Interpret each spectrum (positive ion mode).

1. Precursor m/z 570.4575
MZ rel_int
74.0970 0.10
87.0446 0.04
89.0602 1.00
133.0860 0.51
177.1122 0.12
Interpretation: Likely formula C29H60O9 ([M+NH4]+, ion C29H64NO9+). Likely class: Organooxygen compounds. (p = 0.95). Eluted at 635 s.
Fragment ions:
m/z 87.0446 C4H7O2+
m/z 89.0602 C4H9O2+
m/z 133.0860 C6H13O3+
m/z 177.1122 C8H17O4+
Possible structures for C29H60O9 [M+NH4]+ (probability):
CCCCCCCCCCCC(C)OCCOCCOCCOCCOCCOCCOCCOCCO (26%)
CCCCCCCCCCCCCOCCOCCOCCOCCOCCOCCOCCOCCO (14%)
CCCCCCCCCCC(CC)OCCOCCOCCOCCOCCOCCOCCOCCO (in silico) (4%)
CCCCCCC(CCCCCC)OCCOCCOCCOCCOCCOCCOCCOCCO (in silico) (3%)
other (53%)

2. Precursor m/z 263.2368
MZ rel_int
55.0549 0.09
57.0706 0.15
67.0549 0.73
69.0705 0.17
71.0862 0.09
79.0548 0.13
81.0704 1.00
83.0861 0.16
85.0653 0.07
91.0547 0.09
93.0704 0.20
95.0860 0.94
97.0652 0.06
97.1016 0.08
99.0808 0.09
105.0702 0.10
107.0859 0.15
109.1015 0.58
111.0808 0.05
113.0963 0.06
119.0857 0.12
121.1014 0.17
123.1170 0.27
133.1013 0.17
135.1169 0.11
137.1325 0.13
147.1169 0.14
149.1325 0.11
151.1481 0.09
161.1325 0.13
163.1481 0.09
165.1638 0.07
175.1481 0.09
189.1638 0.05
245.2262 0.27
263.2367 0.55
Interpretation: Ion formula C18H31O+; adduct and structure open. Likely class: Fatty Acyls. (p = 1.00). Eluted at 634 s.
Fragment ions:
m/z 55.0549 C4H7+
m/z 57.0706 C4H9+
m/z 67.0549 C5H7+
m/z 69.0705 C5H9+
m/z 71.0862 C5H11+
m/z 79.0548 C6H7+
m/z 81.0704 C6H9+
m/z 83.0861 C6H11+
m/z 85.0653 C5H9O+
m/z 91.0547 C7H7+
m/z 93.0704 C7H9+
m/z 95.0860 C7H11+
m/z 97.0652 C6H9O+
m/z 97.1016 C7H13+
m/z 99.0808 C6H11O+
m/z 105.0702 C8H9+
m/z 107.0859 C8H11+
m/z 109.1015 C8H13+
m/z 111.0808 C7H11O+
m/z 113.0963 C7H13O+
m/z 119.0857 C9H11+
m/z 121.1014 C9H13+
m/z 123.1170 C9H15+
m/z 133.1013 C10H13+
m/z 135.1169 C10H15+
m/z 137.1325 C10H17+
m/z 147.1169 C11H15+
m/z 149.1325 C11H17+
m/z 151.1481 C11H19+
m/z 161.1325 C12H17+
m/z 163.1481 C12H19+
m/z 165.1638 C12H21+ loss of C6H10O
m/z 175.1481 C13H19+ loss of C5H12O
m/z 189.1638 C14H21+ loss of C4H10O
m/z 245.2262 C18H29+ loss of H2O
m/z 263.2367 precursor

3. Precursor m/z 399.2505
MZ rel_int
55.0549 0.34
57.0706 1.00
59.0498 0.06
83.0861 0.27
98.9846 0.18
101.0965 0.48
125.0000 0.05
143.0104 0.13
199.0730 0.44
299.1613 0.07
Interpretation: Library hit: Tri(butoxyethyl)phosphate; C18H39O7P; [M+H]+; CCCCOCCOP(=O)(OCCOCCCC)OCCOCCCC. No standard was run, so an isomer is possible. Belongs to Organic acids and derivatives > Organic phosphoric acids and derivatives. Eluted at 604 s.
Fragment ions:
m/z 55.0549 C4H7+
m/z 57.0706 C4H9+
m/z 59.0498 C3H7O+
m/z 83.0861 C6H11+
m/z 98.9846 H4O4P+
m/z 101.0965 C6H13O+
m/z 125.0000 C2H6O4P+
m/z 143.0104 C2H8O5P+
m/z 199.0730 C6H16O5P+

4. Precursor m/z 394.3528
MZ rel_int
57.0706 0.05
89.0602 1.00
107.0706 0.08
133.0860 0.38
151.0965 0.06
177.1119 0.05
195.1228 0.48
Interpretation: Likely formula C21H44O5 ([M+NH4]+, ion C21H48NO5+). Likely class: Organooxygen compounds. (p = 0.98). Eluted at 639 s.
Fragment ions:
m/z 57.0706 C4H9+
m/z 107.0706 C4H11O3+
m/z 151.0965 C6H15O4+
m/z 195.1228 C8H19O5+
Possible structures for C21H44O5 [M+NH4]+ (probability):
2-[2-[2-(2-tridecoxyethoxy)ethoxy]ethoxy]ethanol, CCCCCCCCCCCCCOCCOCCOCCOCCO (13%)
2-[2-[2-(2-tridecan-7-yloxyethoxy)ethoxy]ethoxy]ethanol, CCCCCCC(CCCCCC)OCCOCCOCCOCCO (6%)
CCCCCCCCCCCC(C)OCCOCCOCCOCCO (in silico) (4%)
other (77%)

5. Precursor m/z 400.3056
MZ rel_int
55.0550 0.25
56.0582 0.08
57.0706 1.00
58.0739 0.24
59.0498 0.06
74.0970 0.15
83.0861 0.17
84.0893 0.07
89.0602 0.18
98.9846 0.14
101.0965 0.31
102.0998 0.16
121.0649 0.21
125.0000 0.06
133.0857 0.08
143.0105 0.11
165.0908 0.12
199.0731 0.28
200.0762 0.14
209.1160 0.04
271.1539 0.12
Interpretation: Likely formula C22H38O5 ([M+NH4]+, ion C22H42NO5+). Likely class: Benzene and substituted derivatives. (p = 0.97). Eluted at 604 s.
Fragment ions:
m/z 55.0550 C4H7+
m/z 57.0706 C4H9+
m/z 59.0498 C3H7O+
m/z 83.0861 C6H11+
m/z 101.0965 C6H13O+
m/z 121.0649 C8H9O+
m/z 165.0908 C10H13O2+
m/z 271.1539 C14H23O5+
Possible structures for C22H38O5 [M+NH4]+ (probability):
Triton X-45(n=4), CC(C)(C)CC(C)(C)c1ccc(OCCOCCOCCOCCO)cc1 (44%)
other (56%)

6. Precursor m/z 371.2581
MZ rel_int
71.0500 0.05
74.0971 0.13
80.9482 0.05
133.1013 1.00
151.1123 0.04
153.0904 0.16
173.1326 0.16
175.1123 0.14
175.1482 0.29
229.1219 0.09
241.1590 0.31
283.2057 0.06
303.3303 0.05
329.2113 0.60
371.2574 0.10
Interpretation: Ion formula C24H35O3+; adduct and structure open. (p = 0.95). Eluted at 630 s.
Fragment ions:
m/z 71.0500 C4H7O+
m/z 133.1013 C10H13+
m/z 151.1123 C10H15O+
m/z 173.1326 C13H17+
m/z 175.1123 C12H15O+
m/z 175.1482 C13H19+
m/z 241.1590 C17H21O+
m/z 283.2057 C20H27O+ loss of C4H8O2
m/z 329.2113 C21H29O3+ loss of C3H6
m/z 371.2574 precursor

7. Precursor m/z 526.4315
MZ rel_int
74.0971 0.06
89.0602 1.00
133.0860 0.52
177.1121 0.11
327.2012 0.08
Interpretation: Likely formula C27H56O8 ([M+NH4]+, ion C27H60NO8+). Likely class: Organooxygen compounds. (p = 0.98). Eluted at 636 s.
Possible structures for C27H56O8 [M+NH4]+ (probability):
CCCCCCCCCCCCCOCCOCCOCCOCCOCCOCCOCCO (19%)
CCCCCCCCCCCC(C)OCCOCCOCCOCCOCCOCCOCCO (in silico) (10%)
other (71%)

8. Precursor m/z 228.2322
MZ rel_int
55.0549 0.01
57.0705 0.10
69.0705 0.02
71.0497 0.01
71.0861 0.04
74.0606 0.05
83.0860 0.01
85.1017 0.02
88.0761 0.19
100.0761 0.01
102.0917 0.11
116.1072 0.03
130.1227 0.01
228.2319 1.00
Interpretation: [M+H]+ of C14H29NO: Tetradecanamide, CCCCCCCCCCCCCC(N)=O, or an isomer much like it. Likely class: Fatty Acyls. (p = 0.93). Eluted at 618 s.
Fragment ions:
m/z 55.0549 C4H7+
m/z 57.0705 C4H9+
m/z 69.0705 C5H9+
m/z 71.0497 C4H7O+
m/z 71.0861 C5H11+
m/z 74.0606 C3H8NO+
m/z 83.0860 C6H11+
m/z 85.1017 C6H13+
m/z 88.0761 C4H10NO+
m/z 100.0761 C5H10NO+
m/z 102.0917 C5H12NO+
m/z 116.1072 C6H14NO+
m/z 130.1227 C7H16NO+ loss of C7H14
m/z 228.2319 precursor
Possible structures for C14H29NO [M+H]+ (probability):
Tetradecanamide, CCCCCCCCCCCCCC(N)=O (93%)
other (7%)

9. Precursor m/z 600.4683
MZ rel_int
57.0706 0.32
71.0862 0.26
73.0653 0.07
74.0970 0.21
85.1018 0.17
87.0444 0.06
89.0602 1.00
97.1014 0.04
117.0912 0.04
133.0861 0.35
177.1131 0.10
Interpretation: Ion formula C30H66NO10+; adduct and structure open. Likely class: Organooxygen compounds. (p = 1.00). Eluted at 626 s.
Fragment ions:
m/z 57.0706 C4H9+
m/z 71.0862 C5H11+
m/z 73.0653 C4H9O+
m/z 85.1018 C6H13+
m/z 87.0444 C4H7O2+
m/z 89.0602 C4H9O2+
m/z 97.1014 C7H13+
m/z 117.0912 C6H13O2+
m/z 133.0861 C6H13O3+
m/z 177.1131 C8H17O4+

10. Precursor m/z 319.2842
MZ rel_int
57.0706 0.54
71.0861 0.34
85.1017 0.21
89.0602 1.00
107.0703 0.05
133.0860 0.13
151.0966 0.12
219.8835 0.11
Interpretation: Putatively Triethylene Glycol Monododecyl Ether (C18H38O4, [M+H]+): CCCCCCCCCCCCOCCOCCOCCO Chain, branch and double-bond positions are not determined. Eluted at 633 s.
Fragment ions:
m/z 57.0706 C4H9+
m/z 71.0861 C5H11+
m/z 85.1017 C6H13+
m/z 107.0703 C4H11O3+
m/z 151.0966 C6H15O4+

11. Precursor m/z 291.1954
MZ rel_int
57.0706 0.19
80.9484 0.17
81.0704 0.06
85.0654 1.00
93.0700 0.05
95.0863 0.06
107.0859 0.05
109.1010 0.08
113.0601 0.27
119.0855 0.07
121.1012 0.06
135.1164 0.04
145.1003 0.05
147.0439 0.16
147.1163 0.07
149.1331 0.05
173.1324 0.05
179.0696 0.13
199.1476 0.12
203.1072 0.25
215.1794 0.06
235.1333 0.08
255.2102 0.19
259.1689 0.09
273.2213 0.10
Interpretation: Likely formula C18H26O3 ([M+H]+, ion C18H27O3+). (p = 0.94). Eluted at 625 s.
Fragment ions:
m/z 57.0706 C4H9+
m/z 81.0704 C6H9+
m/z 85.0654 C5H9O+
m/z 93.0700 C7H9+
m/z 95.0863 C7H11+
m/z 107.0859 C8H11+
m/z 109.1010 C8H13+
m/z 113.0601 C6H9O2+
m/z 119.0855 C9H11+
m/z 121.1012 C9H13+
m/z 135.1164 C10H15+
m/z 147.0439 C9H7O2+
m/z 147.1163 C11H15+
m/z 149.1331 C11H17+
m/z 173.1324 C13H17+
m/z 203.1072 C13H15O2+ loss of C5H12O
m/z 215.1794 C16H23+ loss of C2H4O3
m/z 235.1333 C14H19O3+ loss of C4H8

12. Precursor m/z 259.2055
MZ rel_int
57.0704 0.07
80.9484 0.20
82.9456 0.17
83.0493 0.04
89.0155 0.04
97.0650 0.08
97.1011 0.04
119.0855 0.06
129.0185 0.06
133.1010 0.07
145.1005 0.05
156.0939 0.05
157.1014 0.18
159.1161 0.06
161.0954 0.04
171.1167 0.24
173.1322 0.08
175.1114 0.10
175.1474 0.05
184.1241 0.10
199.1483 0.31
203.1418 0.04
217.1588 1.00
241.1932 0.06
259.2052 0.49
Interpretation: Ion formula C18H27O+; adduct and structure open. (p = 0.99). Eluted at 630 s.
Fragment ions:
m/z 57.0704 C4H9+
m/z 83.0493 C5H7O+
m/z 97.0650 C6H9O+
m/z 97.1011 C7H13+
m/z 119.0855 C9H11+
m/z 133.1010 C10H13+
m/z 157.1014 C12H13+
m/z 171.1167 C13H15+ loss of C5H12O
m/z 173.1322 C13H17+ loss of C5H10O
m/z 175.1114 C12H15O+ loss of C6H12
m/z 199.1483 C15H19+ loss of C3H8O
m/z 217.1588 C15H21O+ loss of C3H6
m/z 259.2052 precursor

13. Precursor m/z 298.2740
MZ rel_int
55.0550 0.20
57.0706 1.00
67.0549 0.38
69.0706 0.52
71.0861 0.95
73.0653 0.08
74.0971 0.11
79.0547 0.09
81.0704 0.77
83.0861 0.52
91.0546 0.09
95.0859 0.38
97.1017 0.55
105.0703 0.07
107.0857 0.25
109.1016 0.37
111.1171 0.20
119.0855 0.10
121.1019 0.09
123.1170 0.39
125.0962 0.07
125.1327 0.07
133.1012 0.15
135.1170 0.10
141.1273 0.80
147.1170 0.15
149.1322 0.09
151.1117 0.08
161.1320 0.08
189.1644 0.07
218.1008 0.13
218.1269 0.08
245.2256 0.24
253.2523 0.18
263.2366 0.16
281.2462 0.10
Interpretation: Ion formula C18H36NO2+; adduct and structure open. Likely class: Fatty Acyls. (p = 1.00). Eluted at 608 s.
Fragment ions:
m/z 55.0550 C4H7+
m/z 57.0706 C4H9+
m/z 67.0549 C5H7+
m/z 69.0706 C5H9+
m/z 71.0861 C5H11+
m/z 73.0653 C4H9O+
m/z 74.0971 C4H12N+
m/z 79.0547 C6H7+
m/z 81.0704 C6H9+
m/z 83.0861 C6H11+
m/z 91.0546 C7H7+
m/z 95.0859 C7H11+
m/z 97.1017 C7H13+
m/z 105.0703 C8H9+
m/z 107.0857 C8H11+
m/z 109.1016 C8H13+
m/z 111.1171 C8H15+
m/z 119.0855 C9H11+
m/z 121.1019 C9H13+
m/z 123.1170 C9H15+
m/z 125.0962 C8H13O+
m/z 125.1327 C9H17+
m/z 133.1012 C10H13+
m/z 135.1170 C10H15+
m/z 141.1273 C9H17O+
m/z 147.1170 C11H15+
m/z 149.1322 C11H17+
m/z 151.1117 C10H15O+
m/z 161.1320 C12H17+

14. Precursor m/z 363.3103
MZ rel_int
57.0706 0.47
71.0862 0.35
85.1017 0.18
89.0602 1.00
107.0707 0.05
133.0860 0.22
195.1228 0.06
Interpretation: Level 2: 3,6,9,12-Tetraoxatetracosan-1-ol | C20H42O5 | [M+H]+ | CCCCCCCCCCCCOCCOCCOCCOCCO The spectrum does not place double bonds or branches. Eluted at 631 s.
Fragment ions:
m/z 57.0706 C4H9+
m/z 71.0862 C5H11+
m/z 85.1017 C6H13+
m/z 107.0707 C4H11O3+
m/z 195.1228 C8H19O5+

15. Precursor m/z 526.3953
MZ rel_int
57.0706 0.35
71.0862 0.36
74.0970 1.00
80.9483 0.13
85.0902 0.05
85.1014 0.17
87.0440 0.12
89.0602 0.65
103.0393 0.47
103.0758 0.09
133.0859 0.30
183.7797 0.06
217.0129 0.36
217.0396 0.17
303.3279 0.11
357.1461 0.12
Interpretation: Ion formula C26H56NO9+; adduct and structure open. Likely class: Carboxylic acids and derivatives. (p = 0.96). Eluted at 628 s.
Fragment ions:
m/z 57.0706 C4H9+
m/z 71.0862 C5H11+
m/z 85.1014 C6H13+
m/z 87.0440 C4H7O2+
m/z 89.0602 C4H9O2+
m/z 103.0393 C4H7O3+
m/z 103.0758 C5H11O2+
m/z 133.0859 C6H13O3+

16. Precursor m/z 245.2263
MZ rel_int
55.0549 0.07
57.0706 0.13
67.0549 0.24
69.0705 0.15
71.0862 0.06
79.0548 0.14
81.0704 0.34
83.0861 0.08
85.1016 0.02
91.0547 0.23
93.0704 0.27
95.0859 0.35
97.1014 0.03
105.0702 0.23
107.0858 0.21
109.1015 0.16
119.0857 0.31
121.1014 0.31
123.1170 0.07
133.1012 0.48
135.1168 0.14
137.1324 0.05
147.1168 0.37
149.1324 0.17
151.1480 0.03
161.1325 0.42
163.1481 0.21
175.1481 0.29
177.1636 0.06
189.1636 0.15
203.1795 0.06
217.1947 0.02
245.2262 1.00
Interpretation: Ion formula C18H29+; adduct and structure open. (p = 1.00). Eluted at 634 s.
Fragment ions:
m/z 55.0549 C4H7+
m/z 57.0706 C4H9+
m/z 67.0549 C5H7+
m/z 69.0705 C5H9+
m/z 71.0862 C5H11+
m/z 79.0548 C6H7+
m/z 81.0704 C6H9+
m/z 83.0861 C6H11+
m/z 85.1016 C6H13+
m/z 91.0547 C7H7+
m/z 93.0704 C7H9+
m/z 95.0859 C7H11+
m/z 97.1014 C7H13+
m/z 105.0702 C8H9+
m/z 107.0858 C8H11+
m/z 109.1015 C8H13+
m/z 119.0857 C9H11+
m/z 121.1014 C9H13+
m/z 123.1170 C9H15+
m/z 133.1012 C10H13+
m/z 135.1168 C10H15+
m/z 137.1324 C10H17+
m/z 147.1168 C11H15+ loss of C7H14
m/z 149.1324 C11H17+ loss of C7H12
m/z 151.1480 C11H19+ loss of C7H10
m/z 161.1325 C12H17+ loss of C6H12
m/z 163.1481 C12H19+ loss of C6H10
m/z 175.1481 C13H19+ loss of C5H10
m/z 177.1636 C13H21+ loss of C5H8
m/z 189.1636 C14H21+ loss of C4H8
m/z 203.1795 C15H23+ loss of C3H6
m/z 217.1947 C16H25+ loss of C2H4
m/z 245.2262 precursor

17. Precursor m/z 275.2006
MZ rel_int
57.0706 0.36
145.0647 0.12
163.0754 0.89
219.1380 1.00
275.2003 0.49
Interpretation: Likely formula C18H26O2 ([M+H]+, ion C18H27O2+). Likely class: Benzene and substituted derivatives. (p = 0.92). Eluted at 609 s.
Fragment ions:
m/z 57.0706 C4H9+
m/z 145.0647 C10H9O+
m/z 163.0754 C10H11O2+
m/z 219.1380 C14H19O2+ loss of C4H8
m/z 275.2003 precursor
Possible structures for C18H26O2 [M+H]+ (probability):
4-(3,5-ditert-butyl-4-hydroxyphenyl)but-3-en-2-one, CC(=O)C=Cc1cc(C(C)(C)C)c(O)c(C(C)(C)C)c1 (20%)
3-(3,5-ditert-butyl-4-hydroxyphenyl)-2-methylprop-2-enal, CC(C=O)=Cc1cc(C(C)(C)C)c(O)c(C(C)(C)C)c1 (15%)
other (65%)

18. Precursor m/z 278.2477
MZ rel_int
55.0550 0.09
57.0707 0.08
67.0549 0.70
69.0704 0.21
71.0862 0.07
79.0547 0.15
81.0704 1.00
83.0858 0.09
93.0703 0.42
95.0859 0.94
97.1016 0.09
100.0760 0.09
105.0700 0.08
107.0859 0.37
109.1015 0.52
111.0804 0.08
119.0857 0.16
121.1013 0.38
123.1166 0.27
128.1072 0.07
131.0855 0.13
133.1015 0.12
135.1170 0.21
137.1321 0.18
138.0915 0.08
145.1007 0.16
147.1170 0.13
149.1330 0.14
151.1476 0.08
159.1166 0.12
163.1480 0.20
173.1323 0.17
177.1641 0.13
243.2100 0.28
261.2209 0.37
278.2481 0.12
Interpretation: Ion formula C18H32NO+; adduct and structure open. Likely class: Fatty Acyls. (p = 0.98). Eluted at 632 s.
Fragment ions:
m/z 55.0550 C4H7+
m/z 57.0707 C4H9+
m/z 67.0549 C5H7+
m/z 69.0704 C5H9+
m/z 71.0862 C5H11+
m/z 79.0547 C6H7+
m/z 81.0704 C6H9+
m/z 83.0858 C6H11+
m/z 93.0703 C7H9+
m/z 95.0859 C7H11+
m/z 97.1016 C7H13+
m/z 100.0760 C5H10NO+
m/z 105.0700 C8H9+
m/z 107.0859 C8H11+
m/z 109.1015 C8H13+
m/z 111.0804 C7H11O+
m/z 119.0857 C9H11+
m/z 121.1013 C9H13+
m/z 123.1166 C9H15+
m/z 128.1072 C7H14NO+
m/z 131.0855 C10H11+
m/z 133.1015 C10H13+
m/z 135.1170 C10H15+
m/z 137.1321 C10H17+
m/z 138.0915 C8H12NO+
m/z 145.1007 C11H13+
m/z 147.1170 C11H15+
m/z 149.1330 C11H17+
m/z 151.1476 C11H19+
m/z 163.1480 C12H19+
m/z 177.1641 C13H21+
m/z 278.2481 precursor

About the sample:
Source given for the study: environmental samples
MS platform: Q Exactive
Setting: CTD cast seawater
Material: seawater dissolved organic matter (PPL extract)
Method: LC-MS/MS positive mode, Q Exactive
Data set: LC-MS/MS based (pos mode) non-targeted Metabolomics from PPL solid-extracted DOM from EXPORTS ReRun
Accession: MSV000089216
